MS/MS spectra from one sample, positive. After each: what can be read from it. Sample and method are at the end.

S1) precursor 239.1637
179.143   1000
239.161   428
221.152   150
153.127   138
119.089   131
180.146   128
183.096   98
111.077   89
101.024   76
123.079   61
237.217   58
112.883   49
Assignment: Ion C14H23O3+, likely [M+H]+ of C14H22O3; structure open. Confidence 0.93. RT 264 s.
Ranked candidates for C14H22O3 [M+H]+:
0.25 3,4-Dimethyl-5-pentyl-2-furanpropanoic acid, CCCCCc1oc(CCC(=O)O)c(C)c1C
0.75 none of these
Assigned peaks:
101.024 = C4H5O3+
123.079 = C8H11O+
153.127 = C10H17O+ (C4H6O2 lost)
179.143 = C12H19O+ (C2H4O2 lost)
221.152 = C14H21O2+ (H2O lost)
239.161 = precursor

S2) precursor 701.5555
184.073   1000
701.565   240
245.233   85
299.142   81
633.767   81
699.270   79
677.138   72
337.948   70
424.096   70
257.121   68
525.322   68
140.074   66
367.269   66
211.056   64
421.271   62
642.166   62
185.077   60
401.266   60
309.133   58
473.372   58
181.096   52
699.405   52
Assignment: sphingomyelin; SM 34:2;O2; C39H77N2O6P; [M+H]+. RT 312 s.
Assigned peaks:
367.269 = C17H40N2O4P+
421.271 = C21H42O6P+
473.372 = C27H54O4P+

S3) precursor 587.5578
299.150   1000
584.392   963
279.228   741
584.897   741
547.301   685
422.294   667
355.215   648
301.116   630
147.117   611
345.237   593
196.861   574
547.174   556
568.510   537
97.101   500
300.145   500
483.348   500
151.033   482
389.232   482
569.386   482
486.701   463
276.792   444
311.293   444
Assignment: Unassigned. RT 313 s.

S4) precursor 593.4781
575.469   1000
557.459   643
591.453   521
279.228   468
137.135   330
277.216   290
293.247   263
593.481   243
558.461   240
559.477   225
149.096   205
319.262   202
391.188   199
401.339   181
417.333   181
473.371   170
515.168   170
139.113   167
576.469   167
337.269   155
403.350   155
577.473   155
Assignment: Best ion formula, uncertain: C36H65O6+. Confidence 0.83. RT 333 s.
Assigned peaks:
149.096 = C10H13O+
277.216 = C18H29O2+
279.228 = C18H31O2+
293.247 = C19H33O2+
319.262 = C21H35O2+
337.269 = C21H37O3+
401.339 = C27H45O2+
417.333 = C27H45O3+
557.459 = C36H61O4+ (2 H2O lost)
575.469 = C36H63O5+ (H2O lost)
593.481 = precursor

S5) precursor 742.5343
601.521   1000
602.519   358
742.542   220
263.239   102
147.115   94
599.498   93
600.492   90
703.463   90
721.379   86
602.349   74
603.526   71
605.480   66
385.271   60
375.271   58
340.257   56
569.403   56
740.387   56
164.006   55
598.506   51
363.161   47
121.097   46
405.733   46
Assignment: [M+H]+ of PE 36:3, C41H76NO8P (rule-based lipid annotation). Only the total of carbons and double bonds is known. RT 350 s.
Assigned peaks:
147.115 = C11H15+
340.257 = C16H39NO4P+
601.521 = C39H69O4+
602.519 = C35H73NO4P+
742.542 = precursor

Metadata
Sample origin: Homo sapiens
MS platform: maXis
Dataset: DrugMetabolism
Tags: fecal, urine, skin, healthy subjects, drug metabolism
